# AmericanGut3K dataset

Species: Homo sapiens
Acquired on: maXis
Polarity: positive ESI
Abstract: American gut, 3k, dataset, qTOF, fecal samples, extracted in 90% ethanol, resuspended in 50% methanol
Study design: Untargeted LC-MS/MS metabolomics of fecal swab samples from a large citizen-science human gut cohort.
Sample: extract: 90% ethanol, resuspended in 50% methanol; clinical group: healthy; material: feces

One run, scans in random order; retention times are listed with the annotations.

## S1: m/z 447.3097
83.085 (28), 123.116 (27), 147.116 (61, C11H15+), 167.083 (48), 171.085 (29), 171.139 (84), 175.107 (52), 181.101 (36), 197.127 (37), 209.096 (32), 210.141 (30), 211.146 (38), 258.194 (28), 267.175 (39), 268.176 (31), 273.155 (32), 280.221 (28), 282.216 (36), 285.185 (44, C19H25O2+), 286.193 (80), 287.197 (65), 319.133 (67), 339.227 (39), 343.244 (41, C19H35O5+), 375.266 (74, C27H35O+ loss of H8O4), 393.277 (82, C27H37O2+ loss of 3 H2O), 394.280 (64), 399.234 (34), 411.287 (139, C27H39O3+ loss of 2 H2O), 412.292 (111, C27H40O3+•), 427.297 (36), 429.300 (999, C27H41O4+ loss of H2O), 430.302 (272), 431.306 (57), 444.144 (30), 445.242 (915)
Annotation: The ion is C27H43O5+. (p = 0.97). RT = 5.0 min

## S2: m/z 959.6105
133.085 (38), 135.115 (78, C10H15+), 142.021 (59), 155.016 (33), 205.103 (37), 207.041 (32), 221.023 (34), 259.088 (51), 265.254 (86), 281.247 (38), 309.237 (54, C14H33N2O5+), 315.147 (38), 318.676 (59), 338.234 (36), 339.289 (449), 340.289 (257), 419.255 (45), 420.263 (45), 462.297 (135), 480.310 (999), 481.310 (511), 482.333 (67), 493.401 (33), 502.294 (56), 534.294 (44, C22H50NO9P2+), 598.815 (37), 802.153 (45), 864.649 (37), 865.682 (36), 901.048 (37), 944.474 (40), 947.044 (51), 954.822 (36), 955.487 (38), 955.990 (47), 957.531 (36)
Annotation: The ion is C46H93N2O14P2+. Likely class: Glycerophospholipids. (p = 0.97). RT = 6.0 min

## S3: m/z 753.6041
121.101 (20), 135.117 (41, C10H15+), 149.132 (65, C11H17+), 163.146 (67, C12H19+), 169.122 (20), 177.161 (44), 189.163 (28), 191.179 (21), 195.137 (72, C12H19O2+), 203.178 (22), 205.160 (23), 209.154 (25), 245.229 (23), 249.184 (26), 263.199 (39), 323.273 (43, C24H35+), 341.284 (90), 342.286 (24), 359.294 (999, C24H39O2+), 360.298 (262), 361.304 (32), 749.952 (23), 751.482 (395)
Annotation: The ion is C48H81O6+. Likely class: Steroids and steroid derivatives. (p = 1.00). RT = 6.3 min

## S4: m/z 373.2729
116.070 (39), 119.086 (86), 131.083 (55), 132.090 (34), 140.079 (29), 143.072 (28), 145.100 (72, C11H13+), 147.115 (102, C11H15+), 157.100 (51, C12H13+), 159.113 (80), 175.133 (38), 193.114 (28), 197.130 (45), 198.140 (39), 199.144 (103), 209.134 (34), 213.156 (62), 215.166 (30), 227.186 (32), 239.179 (220, C18H23+), 240.180 (38), 245.151 (55, C16H21O2+), 247.181 (38), 254.201 (75), 259.168 (48, C17H23O2+), 268.239 (34), 273.186 (60), 286.189 (30), 337.254 (104), 338.257 (42), 354.248 (39), 355.263 (999, C24H35O2+ loss of H2O), 356.266 (225), 357.059 (40), 359.054 (33), 373.273 (352, C24H37O3+ (precursor))
Annotation: cholic acid, CC(CCC(=O)O)C1CCC2C3C(O)CC4CC(O)CCC4(C)C3CC(O)C12C or a close isomer (C24H40O5, [M+H-2H2O]+). Likely class: Steroids and steroid derivatives. (p = 0.94). RT = 9.4 min.
Chance of each structure for C24H40O5 [M+H-2H2O]+: cholic acid, CC(CCC(=O)O)C1CCC2C3C(O)CC4CC(O)CCC4(C)C3CC(O)C12C, p=0.31; avicholic acid, CC(CCC(=O)O)C1C(O)CC2C3C(O)CC4CC(O)CCC4(C)C3CCC21C, p=0.06; CC(CCC(=O)O)C1CC2C3C(O)CC4CC(O)CCC4(C)C3CC(O)C2(C)C1, p=0.04; 3alpha,12alpha,15alpha-Trihydroxy-5beta-cholan-24-oic Acid, CC(CCC(=O)O)C1CC(O)C2C3CCC4CC(O)CCC4(C)C3CC(O)C12C, p=0.04; something else, p=0.55

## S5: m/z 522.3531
99.988 (44), 104.084 (51), 104.105 (185), 105.109 (57), 114.089 (43), 125.002 (128), 132.063 (43), 142.023 (54), 147.115 (51), 151.149 (51), 153.126 (43, C10H17O+), 155.100 (47), 171.076 (43, C5H16O4P+), 184.073 (999), 185.029 (52), 185.075 (60), 203.175 (82), 209.119 (80), 248.136 (47), 258.103 (57), 261.218 (66, C18H29O+), 294.999 (46), 338.289 (47), 343.230 (71), 381.261 (73), 385.191 (68), 405.235 (65, C20H38O6P+), 441.782 (46), 443.247 (55), 451.262 (46), 463.265 (129), 465.242 (68), 500.278 (54), 504.355 (46), 519.303 (43), 522.354 (674, C26H53NO7P+ (precursor))
Annotation: The ion is C26H53NO7P+. Likely class: Glycerophospholipids. (p = 0.97). RT = 6.0 min

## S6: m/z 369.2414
85.025 (46), 128.062 (52), 133.102 (77), 141.066 (47), 145.105 (50), 147.113 (95), 149.126 (45), 159.111 (53), 161.094 (123), 171.116 (153, C13H15+), 178.136 (50), 185.134 (64), 189.129 (47), 199.117 (65), 199.149 (166), 209.131 (77, C16H17+), 211.110 (75, C15H15O+), 213.162 (57, C16H21+), 215.145 (111), 223.139 (50), 225.162 (63, C17H21+), 227.141 (63, C16H19O+), 239.179 (49, C18H23+), 277.153 (47), 281.197 (64), 281.228 (61), 297.225 (56), 305.220 (75), 323.237 (729, C23H31O+ loss of CH2O2), 324.240 (208), 325.225 (50), 333.218 (67, C24H29O+ loss of 2 H2O), 338.713 (52), 351.236 (252), 352.238 (85), 369.243 (999, C24H33O3+ (precursor))
Annotation: The ion is C24H33O3+. (p = 0.93). RT = 4.8 min

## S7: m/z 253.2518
81.070 (282, C6H9+), 83.084 (88, C6H11+), 85.062 (39), 95.085 (118, C7H11+), 96.086 (41), 97.099 (77), 109.100 (76, C8H13+), 111.117 (170, C8H15+), 123.116 (170, C9H15+), 124.121 (47), 127.110 (43, C8H15O+), 133.062 (41), 137.131 (158, C10H17+), 141.127 (598, C9H17O+), 142.078 (47), 142.117 (25), 142.133 (52), 153.035 (43), 169.152 (178), 181.196 (35), 221.051 (30), 235.200 (44), 235.245 (128), 236.252 (36), 253.253 (999, C17H33O+ (precursor))
Annotation: The ion is C17H33O+. (p = 1.00). RT = 6.6 min

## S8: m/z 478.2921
89.059 (31), 123.115 (23), 199.168 (999, C12H23O2+), 200.171 (68), 306.280 (30), 307.291 (30), 337.274 (326, C21H37O3+), 338.276 (57), 339.281 (23), 413.144 (21), 436.169 (26), 454.169 (34), 460.277 (78, C23H43NO6P+ loss of H2O), 461.282 (25), 472.182 (31), 475.279 (45), 475.731 (27), 478.291 (247, C23H45NO7P+ (precursor))
Annotation: Fragments are those of a lysophosphatidylethanolamine. Mass fits LPE 18:2, C23H44NO7P, as [M+H]+. RT = 5.6 min

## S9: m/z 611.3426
133.082 (59), 177.110 (74), 180.099 (74), 194.081 (65, C10H12NO3+), 209.170 (52), 221.136 (78), 225.137 (56, C15H17N2+), 229.130 (77), 241.009 (74, C8H5N2O7+), 259.139 (49, C10H19N4O4+), 269.129 (51, C16H17N2O2+), 271.104 (71), 271.146 (61, C21H19+), 283.140 (65, C17H19N2O2+), 285.163 (312), 301.156 (188, C22H21O+), 303.159 (69), 305.156 (67), 317.015 (52), 329.151 (67, C23H21O2+), 343.169 (341, C24H23O2+), 344.169 (341, C16H26NO7+), 345.174 (146), 346.172 (78), 466.230 (111, C26H32N3O5+), 467.242 (98, C28H35O6+), 468.249 (999), 469.253 (283), 471.237 (54), 486.262 (106, C31H36NO4+), 591.318 (97), 591.369 (59), 593.334 (620), 594.336 (256), 609.344 (123), 611.344 (960, C33H47N4O7+ (precursor))
Annotation: Ion C33H47N4O7+, likely [M+H]+ of C33H46N4O7; structure open. Likely class: Tetrapyrroles and derivatives. (p = 0.92). RT = 3.6 min

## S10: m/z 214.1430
83.085 (219, C6H11+), 123.083 (68), 125.984 (39), 126.089 (999, C7H12NO+ loss of C4H8O2), 139.087 (37), 149.063 (59), 160.913 (35), 163.017 (70), 169.953 (37), 190.007 (86), 196.132 (264, C11H18NO2+ loss of H2O), 214.144 (526, C11H20NO3+ (precursor))
Annotation: The ion is C11H20NO3+. (p = 1.00). RT = 2.8 min
